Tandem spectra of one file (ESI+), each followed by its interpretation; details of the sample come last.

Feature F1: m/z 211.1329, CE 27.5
211.1325, Intensität 38 C12H19O3+ precursor
193.1226, Intensität 58 C12H17O2+ loss of H2O
147.1169, Intensität 21 C11H15+ loss of CH2O2 + H2O
119.0859, Intensität 27 C9H11+ loss of C3H8O3
105.0703, Intensität 32 C8H9+
97.9919, Intensität 30
95.0861, Intensität 34 C7H11+
95.0497, Intensität 36 C6H7O+
93.0704, Intensität 27 C7H9+
91.0549, Intensität 36 C7H7+
83.0862, Intensität 39 C6H11+
83.0498, Intensität 49 C5H7O+
81.0706, Intensität 53 C6H9+
81.0342, Intensität 100 C5H5O+
79.0550, Intensität 37 C6H7+
67.0551, Intensität 42 C5H7+
56.9657, Intensität 75
55.0551, Intensität 42 C4H7+
Annotation?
Ion formula C12H19O3+; adduct and structure open.
Possible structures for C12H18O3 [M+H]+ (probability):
0.47 2-furan-octanoic acid, O=C(O)CCCCCCCc1ccco1
0.53 not listed

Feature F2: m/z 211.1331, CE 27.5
211.1323, Intensität 34 C12H19O3+ precursor
193.1226, Intensität 57 C12H17O2+ loss of H2O
167.0706, Intensität 27 C9H11O3+ loss of C3H8
147.1170, Intensität 24 C11H15+ loss of CH2O2 + H2O
119.0859, Intensität 30 C9H11+ loss of C3H8O3
105.0704, Intensität 29 C8H9+
95.0862, Intensität 24 C7H11+
95.0498, Intensität 38 C6H7O+
93.0705, Intensität 26 C7H9+
91.0549, Intensität 37 C7H7+
83.0863, Intensität 38 C6H11+
83.0499, Intensität 49 C5H7O+
81.0706, Intensität 48 C6H9+
81.0343, Intensität 100 C5H5O+
79.0550, Intensität 36 C6H7+
67.0551, Intensität 40 C5H7+
56.9657, Intensität 36
55.0552, Intensität 41 C4H7+
Annotation?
Ion formula C12H19O3+; adduct and structure open.
Possible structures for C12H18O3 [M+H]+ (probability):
0.47 2-furan-octanoic acid, O=C(O)CCCCCCCc1ccco1
0.53 not listed

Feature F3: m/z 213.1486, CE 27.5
195.1382, Intensität 15 C12H19O2+ loss of H2O
159.1170, Intensität 22 C12H15+ loss of 3 H2O
149.1327, Intensität 44 C11H17+ loss of CH2O2 + H2O
135.1171, Intensität 20 C10H15+ loss of C2H6O3
133.1015, Intensität 16 C10H13+ loss of C2H8O3
121.1015, Intensität 19 C9H13+ loss of C3H8O3
117.0703, Intensität 13 C9H9+ loss of C3H12O3
107.0861, Intensität 32 C8H11+
97.0655, Intensität 17 C6H9O+
95.0862, Intensität 25 C7H11+
93.0705, Intensität 72 C7H9+
91.0549, Intensität 24 C7H7+
83.0863, Intensität 22 C6H11+
81.0706, Intensität 100 C6H9+
79.0550, Intensität 40 C6H7+
69.0707, Intensität 29 C5H9+
67.0551, Intensität 72 C5H7+
55.0552, Intensität 17 C4H7+
What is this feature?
Ion formula C12H21O3+; adduct and structure open.
Possible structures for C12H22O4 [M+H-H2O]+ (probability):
0.13 Dodecanedioic acid, O=C(O)CCCCCCCCCCC(=O)O
0.87 not listed

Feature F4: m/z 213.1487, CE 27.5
159.1170, Intensität 21 C12H15+ loss of 3 H2O
149.1327, Intensität 54 C11H17+ loss of CH2O2 + H2O
135.1170, Intensität 21 C10H15+ loss of C2H6O3
121.1013, Intensität 21 C9H13+ loss of C3H8O3
107.0861, Intensität 31 C8H11+
97.0654, Intensität 18 C6H9O+
95.0863, Intensität 31 C7H11+
93.0705, Intensität 62 C7H9+
91.0547, Intensität 19 C7H7+
85.0291, Intensität 15 C4H5O2+
83.0864, Intensität 24 C6H11+
83.0498, Intensität 15 C5H7O+
81.0707, Intensität 100 C6H9+
79.0549, Intensität 42 C6H7+
69.0708, Intensität 36 C5H9+
67.0551, Intensität 67 C5H7+
57.0343, Intensität 15 C3H5O+
55.0550, Intensität 20 C4H7+
What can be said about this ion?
Ion formula C12H21O3+; adduct and structure open.
Possible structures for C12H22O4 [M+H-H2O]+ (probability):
0.13 Dodecanedioic acid, O=C(O)CCCCCCCCCCC(=O)O
0.87 not listed

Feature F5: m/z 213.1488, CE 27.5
213.1486, Intensität 100 C12H21O3+ precursor
195.1381, Intensität 35 C12H19O2+ loss of H2O
125.0963, Intensität 26 C8H13O+ loss of C4H8O2
109.1016, Intensität 10 C8H13+
107.0860, Intensität 15 C8H11+
97.1017, Intensität 41 C7H13+
97.0654, Intensität 69 C6H9O+
95.0861, Intensität 6 C7H11+
93.0705, Intensität 11 C7H9+
87.0447, Intensität 7 C4H7O2+
83.0862, Intensität 32 C6H11+
81.0706, Intensität 20 C6H9+
79.0550, Intensität 12 C6H7+
71.0500, Intensität 47 C4H7O+
69.0707, Intensität 10 C5H9+
67.0551, Intensität 18 C5H7+
55.0551, Intensität 46 C4H7+
55.0188, Intensität 10 C3H3O+
Identity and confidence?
Ion formula C12H21O3+; adduct and structure open.

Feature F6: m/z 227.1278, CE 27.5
227.1271, Intensität 26 C12H19O4+ precursor
191.1068, Intensität 20 C12H15O2+ loss of 2 H2O
181.1225, Intensität 18 C11H17O2+ loss of CH2O2
169.0861, Intensität 100 C9H13O3+ loss of C3H6O
163.1118, Intensität 33 C11H15O+ loss of CH2O2 + H2O
121.1014, Intensität 22 C9H13+
107.0860, Intensität 48 C8H11+
105.0704, Intensität 15 C8H9+
97.0654, Intensität 19 C6H9O+
95.0861, Intensität 21 C7H11+
93.0705, Intensität 22 C7H9+
91.0548, Intensität 14 C7H7+
85.0655, Intensität 16 C5H9O+
81.0706, Intensität 19 C6H9+
79.0550, Intensität 17 C6H7+
69.0707, Intensität 25 C5H9+
67.0551, Intensität 16 C5H7+
55.0187, Intensität 31 C3H3O+
Which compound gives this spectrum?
Ion C12H19O4+, likely [M+H]+ of C12H18O4; structure open.

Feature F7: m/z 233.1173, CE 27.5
233.1171, Intensität 14 C14H17O3+ precursor
163.0392, Intensität 2
137.0598, Intensität 100 C8H9O2+ loss of C6H8O
136.0519, Intensität 3
135.0804, Intensität 4 C9H11O+ loss of C5H6O2
119.0494, Intensität 16 C8H7O+
97.0653, Intensität 26 C6H9O+
91.0548, Intensität 30 C7H7+
79.0550, Intensität 7 C6H7+
69.0707, Intensität 29 C5H9+
55.0187, Intensität 3
Which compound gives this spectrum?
Ion formula C14H17O3+; adduct and structure open.

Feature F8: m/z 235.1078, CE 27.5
235.1080, Intensität 57 C12H15N2O3+ precursor
218.1178, Intensität 5
217.0975, Intensität 7 C12H13N2O2+ loss of H2O
204.0658, Intensität 3
189.1024, Intensität 100 C11H13N2O+ loss of CH2O2
179.1069, Intensität 4 C11H15O2+ loss of CN2O
171.0918, Intensität 17 C11H11N2+ loss of CH2O2 + H2O
158.0602, Intensität 54 C10H8NO+ loss of C2H7NO2
147.0442, Intensität 40 C9H7O2+ loss of C3H8N2O
132.0446, Intensität 31 C8H6NO+
130.0653, Intensität 34 C9H8N+
119.0496, Intensität 7 C8H7O+
98.9760, Intensität 4
96.0450, Intensität 22 C5H6NO+
72.0817, Intensität 5 C4H10N+
58.0661, Intensität 3
57.0707, Intensität 4 C4H9+
56.9656, Intensität 5
Identity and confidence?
Ion C12H15N2O3+, likely [M+H]+ of C12H14N2O3; structure open.
Possible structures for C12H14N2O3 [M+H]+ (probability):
0.18 CN1C(C(=O)O)CC2(O)c3ccccc3NC12
0.05 CNC(CC1C(=O)Nc2ccccc21)C(=O)O (in silico)
0.77 not listed

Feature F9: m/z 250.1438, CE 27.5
250.1441, Intensität 18 C14H20NO3+ precursor
235.0765, Intensität 4
233.1174, Intensität 96 C14H17O3+ loss of NH3
189.0910, Intensität 8 C12H13O2+ loss of C2H7NO
179.0861, Intensität 2
147.0439, Intensität 4 C9H7O2+
137.0598, Intensität 64 C8H9O2+
119.0496, Intensität 7 C8H7O+
97.0654, Intensität 100 C6H9O+
91.0549, Intensität 10 C7H7+
79.0550, Intensität 10 C6H7+
69.0707, Intensität 10 C5H9+
55.0188, Intensität 3
Identity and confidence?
Ion formula C14H20NO3+; adduct and structure open.

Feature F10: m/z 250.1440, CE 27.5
250.1441, Intensität 42 C14H20NO3+ precursor
206.1177, Intensität 100 C12H16NO2+ loss of C2H4O
188.1074, Intensität 2
177.0786, Intensität 25 C10H11NO2+•
171.0802, Intensität 2
164.0708, Intensität 4
161.0598, Intensität 3
143.0857, Intensität 2
84.0815, Intensität 6 C5H10N+
61.0293, Intensität 3
What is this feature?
Ion formula C14H20NO3+; adduct and structure open.

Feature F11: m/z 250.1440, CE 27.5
250.1441, Intensität 20 C14H20NO3+ precursor
235.0764, Intensität 3
233.1174, Intensität 83 C14H17O3+ loss of NH3
189.0910, Intensität 7 C12H13O2+ loss of C2H7NO
147.0441, Intensität 5 C9H7O2+
137.0599, Intensität 61 C8H9O2+
119.0495, Intensität 8 C8H7O+
97.0654, Intensität 100 C6H9O+
91.0549, Intensität 10 C7H7+
79.0550, Intensität 8 C6H7+
69.0707, Intensität 8 C5H9+
55.0187, Intensität 4
What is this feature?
Ion formula C14H20NO3+; adduct and structure open.

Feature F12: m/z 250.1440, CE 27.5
250.1441, Intensität 37 C14H20NO3+ precursor
206.1178, Intensität 100 C12H16NO2+ loss of C2H4O
189.0911, Intensität 2
188.1071, Intensität 2
177.0786, Intensität 27 C10H11NO2+•
171.0805, Intensität 3
164.0708, Intensität 4
161.0601, Intensität 2
143.0858, Intensität 2
84.0815, Intensität 4
Annotation?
Ion formula C14H20NO3+; adduct and structure open.

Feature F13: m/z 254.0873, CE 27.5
219.0502, Intensität 93 C8H11O7+ loss of H2O + NH3
208.1443, Intensität 13
192.1021, Intensität 21
191.0551, Intensität 18 C7H11O6+ loss of CH5NO2
178.0865, Intensität 10
163.1229, Intensität 10
159.0291, Intensität 100 C6H7O5+ loss of C2H9NO3
157.0497, Intensität 24 C7H9O4+ loss of CH7NO4
145.0498, Intensität 15 C6H9O4+
137.0602, Intensität 10
131.0342, Intensität 43 C5H7O4+
123.0556, Intensität 11
110.0716, Intensität 21
103.0395, Intensität 20 C4H7O3+
75.0448, Intensität 11 C3H7O2+
71.0136, Intensität 50 C3H3O2+
61.0293, Intensität 13 C2H5O2+
56.9657, Intensität 27
Identity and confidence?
Ion C8H16NO8+, likely [M+NH4]+ of C8H12O8; structure open.

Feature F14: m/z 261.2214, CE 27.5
261.2215, Intensität 100 C18H29O+ precursor
243.2108, Intensität 25 C18H27+ loss of H2O
163.1482, Intensität 15 C12H19+ loss of C6H10O
149.1326, Intensität 22 C11H17+
145.1013, Intensität 11 C11H13+
135.1169, Intensität 26 C10H15+
133.1013, Intensität 10 C10H13+
121.1015, Intensität 31 C9H13+
119.0858, Intensität 11 C9H11+
109.1016, Intensität 11 C8H13+
107.0860, Intensität 34 C8H11+
105.0703, Intensität 13 C8H9+
95.0861, Intensität 25 C7H11+
93.0704, Intensität 50 C7H9+
91.0548, Intensität 18 C7H7+
81.0706, Intensität 33 C6H9+
79.0549, Intensität 38 C6H7+
67.0551, Intensität 28 C5H7+
Annotation?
Ion formula C18H29O+; adduct and structure open.

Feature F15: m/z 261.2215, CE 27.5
261.2215, Intensität 100 C18H29O+ precursor
243.2110, Intensität 27 C18H27+ loss of H2O
163.1483, Intensität 17 C12H19+ loss of C6H10O
149.1327, Intensität 24 C11H17+
135.1170, Intensität 26 C10H15+
133.1014, Intensität 11 C10H13+
131.0858, Intensität 12 C10H11+
121.1015, Intensität 34 C9H13+
119.0858, Intensität 13 C9H11+
109.1016, Intensität 12 C8H13+
107.0860, Intensität 38 C8H11+
105.0704, Intensität 15 C8H9+
95.0861, Intensität 26 C7H11+
93.0705, Intensität 56 C7H9+
91.0549, Intensität 20 C7H7+
81.0706, Intensität 38 C6H9+
79.0550, Intensität 40 C6H7+
67.0551, Intensität 30 C5H7+
What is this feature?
Ion formula C18H29O+; adduct and structure open.

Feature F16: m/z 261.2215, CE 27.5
261.2215, Intensität 100 C18H29O+ precursor
243.2110, Intensität 28 C18H27+ loss of H2O
163.1483, Intensität 17 C12H19+ loss of C6H10O
161.1326, Intensität 13 C12H17+
149.1326, Intensität 23 C11H17+
145.1013, Intensität 14 C11H13+
135.1170, Intensität 29 C10H15+
121.1015, Intensität 39 C9H13+
119.0859, Intensität 15 C9H11+
109.1016, Intensität 13 C8H13+
107.0860, Intensität 41 C8H11+
105.0704, Intensität 17 C8H9+
95.0861, Intensität 35 C7H11+
93.0705, Intensität 65 C7H9+
91.0548, Intensität 24 C7H7+
81.0706, Intensität 46 C6H9+
79.0550, Intensität 50 C6H7+
67.0551, Intensität 37 C5H7+
Identity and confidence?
Ion formula C18H29O+; adduct and structure open.

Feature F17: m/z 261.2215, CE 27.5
261.2215, Intensität 100 C18H29O+ precursor
243.2109, Intensität 27 C18H27+ loss of H2O
163.1483, Intensität 15 C12H19+ loss of C6H10O
149.1327, Intensität 20 C11H17+
145.1013, Intensität 11 C11H13+
135.1170, Intensität 25 C10H15+
131.0858, Intensität 10 C10H11+
121.1015, Intensität 30 C9H13+
119.0859, Intensität 10 C9H11+
109.1016, Intensität 10 C8H13+
107.0860, Intensität 36 C8H11+
105.0704, Intensität 14 C8H9+
95.0861, Intensität 25 C7H11+
93.0705, Intensität 54 C7H9+
91.0548, Intensität 18 C7H7+
81.0706, Intensität 32 C6H9+
79.0550, Intensität 40 C6H7+
67.0551, Intensität 29 C5H7+
Annotation?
Ion formula C18H29O+; adduct and structure open.

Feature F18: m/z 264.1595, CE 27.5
264.1596, Intensität 71 C15H22NO3+ precursor
247.1334, Intensität 10 C15H19O3+ loss of NH3
233.1174, Intensität 51 C14H17O3+ loss of CH5N
215.1066, Intensität 5 C14H15O2+ loss of CH7NO
189.0913, Intensität 11 C12H13O2+ loss of C3H9NO
177.0910, Intensität 2
147.0441, Intensität 5 C9H7O2+
137.0598, Intensität 73 C8H9O2+
135.0442, Intensität 2
119.0495, Intensität 10 C8H7O+
97.0654, Intensität 100 C6H9O+
91.0548, Intensität 12 C7H7+
79.0550, Intensität 12 C6H7+
69.0706, Intensität 9 C5H9+
55.0189, Intensität 3
What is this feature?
Ion formula C15H22NO3+; adduct and structure open.

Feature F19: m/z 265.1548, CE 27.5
265.1549, Intensität 22 C14H21N2O3+ precursor
248.1285, Intensität 6 C14H18NO3+ loss of NH3
177.0547, Intensität 100 C10H9O3+ feruloyl acylium
149.0599, Intensität 7 C9H9O2+ from *C=Cc1ccc(O)c(OC)c1
145.0285, Intensität 58 C9H5O2+
117.0338, Intensität 20 C8H5O+
115.0870, Intensität 2 C5H11N2O+ from *C(=O)NCCCCN
89.1079, Intensität 12 C4H13N2+ from *NCCCCN
89.0392, Intensität 5 C7H5+
72.0816, Intensität 26 C4H10N+ from *CCCCN
Annotation?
[M+H]+, C14H20N2O3, COc1cc(C=CC(=O)NCCCCN)ccc1O, Feruloylputrescine [level 2]. Belongs to Cinnamic acids and derivatives.

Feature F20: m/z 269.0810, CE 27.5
269.0809, Intensität 100 C16H13O4+ precursor
251.0705, Intensität 10 C16H11O3+ loss of H2O
241.0861, Intensität 11 C15H13O3+ loss of CO
226.0626, Intensität 9 C14H10O3+•
223.0754, Intensität 7 C15H11O2+ loss of CH2O2
215.0702, Intensität 8 C13H11O3+ loss of C3H2O
213.0913, Intensität 5 C14H13O2+ loss of C2O2
199.0754, Intensität 5 C13H11O2+ loss of C3H2O2
198.0679, Intensität 6 C13H10O2+•
195.0807, Intensität 8 C14H11O+ loss of C2H2O3
171.0807, Intensität 6 C12H11O+ loss of C4H2O3
161.0599, Intensität 5 C10H9O2+
159.0442, Intensität 6 C10H7O2+
147.0442, Intensität 13 C9H7O2+
135.0442, Intensität 11 C8H7O2+
123.0444, Intensität 6 C7H7O2+
79.0550, Intensität 5 C6H7+
68.9979, Intensität 5 C3HO2+
Best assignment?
Ion formula C16H13O4+; adduct and structure open.

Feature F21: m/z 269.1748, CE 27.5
269.1751, Intensität 96 C15H25O4+ precursor
195.1380, Intensität 18 C12H19O2+ loss of C3H6O2
177.1276, Intensität 21 C12H17O+ loss of C3H8O3
159.1170, Intensität 30 C12H15+
149.1327, Intensität 47 C11H17+
133.1014, Intensität 20 C10H13+
121.1014, Intensität 17 C9H13+
107.0861, Intensität 35 C8H11+
95.0861, Intensität 26 C7H11+
93.0705, Intensität 77 C7H9+
91.0549, Intensität 30 C7H7+
83.0863, Intensität 20 C6H11+
81.0706, Intensität 100 C6H9+
79.0550, Intensität 48 C6H7+
69.0707, Intensität 27 C5H9+
67.0551, Intensität 81 C5H7+
57.0344, Intensität 31 C3H5O+
55.0552, Intensität 20 C4H7+
What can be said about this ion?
Ion formula C15H25O4+; adduct and structure open.

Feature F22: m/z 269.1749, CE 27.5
269.1753, Intensität 83 C15H25O4+ precursor
195.1381, Intensität 21 C12H19O2+ loss of C3H6O2
177.1279, Intensität 23 C12H17O+ loss of C3H8O3
159.1170, Intensität 36 C12H15+
149.1327, Intensität 48 C11H17+
133.1015, Intensität 19 C10H13+
121.1016, Intensität 18 C9H13+
107.0861, Intensität 32 C8H11+
97.0654, Intensität 21 C6H9O+
95.0862, Intensität 30 C7H11+
93.0705, Intensität 74 C7H9+
91.0549, Intensität 26 C7H7+
81.0706, Intensität 100 C6H9+
79.0550, Intensität 41 C6H7+
69.0708, Intensität 26 C5H9+
67.0551, Intensität 73 C5H7+
57.0344, Intensität 24 C3H5O+
55.0552, Intensität 19 C4H7+
Which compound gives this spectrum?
Ion formula C15H25O4+; adduct and structure open.

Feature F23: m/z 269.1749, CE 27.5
269.1748, Intensität 88 C15H25O4+ precursor
195.1380, Intensität 19 C12H19O2+ loss of C3H6O2
177.1275, Intensität 19 C12H17O+ loss of C3H8O3
159.1170, Intensität 29 C12H15+
149.1326, Intensität 50 C11H17+
121.1014, Intensität 17 C9H13+
107.0860, Intensität 40 C8H11+
97.0653, Intensität 19 C6H9O+
95.0861, Intensität 26 C7H11+
93.0705, Intensität 73 C7H9+
91.0548, Intensität 29 C7H7+
83.0861, Intensität 19 C6H11+
81.0706, Intensität 100 C6H9+
79.0549, Intensität 44 C6H7+
69.0707, Intensität 29 C5H9+
67.0551, Intensität 84 C5H7+
57.0344, Intensität 33 C3H5O+
55.0551, Intensität 18 C4H7+
Best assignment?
Ion formula C15H25O4+; adduct and structure open.

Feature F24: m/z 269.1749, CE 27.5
269.1749, Intensität 96 C15H25O4+ precursor
195.1380, Intensität 17 C12H19O2+ loss of C3H6O2
159.1171, Intensität 30 C12H15+
149.1327, Intensität 51 C11H17+
121.1015, Intensität 21 C9H13+
107.0860, Intensität 37 C8H11+
97.0655, Intensität 19 C6H9O+
95.0862, Intensität 26 C7H11+
93.0705, Intensität 75 C7H9+
91.0548, Intensität 29 C7H7+
83.0863, Intensität 22 C6H11+
83.0499, Intensität 20 C5H7O+
81.0706, Intensität 100 C6H9+
79.0550, Intensität 47 C6H7+
69.0707, Intensität 31 C5H9+
67.0551, Intensität 87 C5H7+
57.0344, Intensität 34 C3H5O+
55.0552, Intensität 22 C4H7+
Which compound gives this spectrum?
Ion formula C15H25O4+; adduct and structure open.

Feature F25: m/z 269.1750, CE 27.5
269.1749, Intensität 98 C15H25O4+ precursor
195.1381, Intensität 23 C12H19O2+ loss of C3H6O2
177.1275, Intensität 18 C12H17O+ loss of C3H8O3
159.1171, Intensität 31 C12H15+
149.1326, Intensität 41 C11H17+
147.0442, Intensität 21 C9H7O2+
121.1016, Intensität 23 C9H13+
107.0860, Intensität 37 C8H11+
95.0861, Intensität 33 C7H11+
93.0705, Intensität 76 C7H9+
91.0549, Intensität 34 C7H7+
83.0863, Intensität 21 C6H11+
81.0706, Intensität 100 C6H9+
79.0550, Intensität 52 C6H7+
69.0707, Intensität 26 C5H9+
67.0551, Intensität 84 C5H7+
57.0344, Intensität 32 C3H5O+
55.0551, Intensität 20 C4H7+
Identity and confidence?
Ion formula C15H25O4+; adduct and structure open.

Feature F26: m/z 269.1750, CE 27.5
269.1751, Intensität 84 C15H25O4+ precursor
195.1381, Intensität 17 C12H19O2+ loss of C3H6O2
177.1276, Intensität 20 C12H17O+ loss of C3H8O3
159.1171, Intensität 34 C12H15+
149.1327, Intensität 46 C11H17+
133.1013, Intensität 19 C10H13+
121.1015, Intensität 21 C9H13+
107.0860, Intensität 33 C8H11+
95.0862, Intensität 27 C7H11+
93.0705, Intensität 74 C7H9+
91.0549, Intensität 31 C7H7+
83.0862, Intensität 19 C6H11+
81.0706, Intensität 100 C6H9+
79.0550, Intensität 43 C6H7+
69.0707, Intensität 28 C5H9+
67.0551, Intensität 74 C5H7+
57.0344, Intensität 28 C3H5O+
55.0551, Intensität 21 C4H7+
Identity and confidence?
Ion formula C15H25O4+; adduct and structure open.

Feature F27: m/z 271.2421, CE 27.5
271.2421, Intensität 100 C20H31+ precursor
215.1798, Intensität 16 C16H23+ loss of C4H8
161.1326, Intensität 16 C12H17+
159.1169, Intensität 21 C12H15+
149.1326, Intensität 18 C11H17+
147.1170, Intensität 22 C11H15+
145.1013, Intensität 15 C11H13+
133.1013, Intensität 16 C10H13+
123.1170, Intensität 15 C9H15+
121.1015, Intensität 29 C9H13+
119.0859, Intensität 23 C9H11+
109.1016, Intensität 25 C8H13+
107.0860, Intensität 31 C8H11+
105.0703, Intensität 21 C8H9+
95.0861, Intensität 34 C7H11+
93.0704, Intensität 22 C7H9+
81.0706, Intensität 39 C6H9+
69.0708, Intensität 18 C5H9+
Which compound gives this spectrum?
Ion formula C20H31+; adduct and structure open.

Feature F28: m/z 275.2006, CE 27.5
275.2006, Intensität 100 C18H27O2+ precursor
257.1900, Intensität 12 C18H25O+ loss of H2O
147.1168, Intensität 17 C11H15+
145.1011, Intensität 13 C11H13+
133.1013, Intensität 31 C10H13+
131.0857, Intensität 11 C10H11+
119.0858, Intensität 27 C9H11+
117.0700, Intensität 10 C9H9+
107.0859, Intensität 13 C8H11+
105.0703, Intensität 44 C8H9+
95.0861, Intensität 13 C7H11+
93.0704, Intensität 17 C7H9+
91.0548, Intensität 29 C7H7+
81.0706, Intensität 20 C6H9+
79.0550, Intensität 19 C6H7+
69.0707, Intensität 9 C5H9+
67.0551, Intensität 17 C5H7+
55.0551, Intensität 11 C4H7+
What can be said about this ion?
Ion formula C18H27O2+; adduct and structure open. Class: Fatty Acyls.

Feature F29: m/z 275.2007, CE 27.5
275.2007, Intensität 100 C18H27O2+ precursor
257.1902, Intensität 7 C18H25O+ loss of H2O
159.1169, Intensität 9 C12H15+
147.1169, Intensität 24 C11H15+
145.1013, Intensität 13 C11H13+
133.1013, Intensität 33 C10H13+
131.0858, Intensität 11 C10H11+
119.0859, Intensität 32 C9H11+
107.0860, Intensität 8 C8H11+
105.0703, Intensität 53 C8H9+
95.0861, Intensität 9 C7H11+
93.0705, Intensität 10 C7H9+
91.0548, Intensität 36 C7H7+
81.0706, Intensität 15 C6H9+
79.0549, Intensität 12 C6H7+
69.0707, Intensität 7 C5H9+
67.0551, Intensität 12 C5H7+
55.0551, Intensität 11 C4H7+
Annotation?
Ion formula C18H27O2+; adduct and structure open. Class: Fatty Acyls.

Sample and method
Source given for the study: Erythrina variegata
Instrument: Q Exactive
Title: Reference metabolome of Erythrina variegata, several tissues, redundant spectra removed
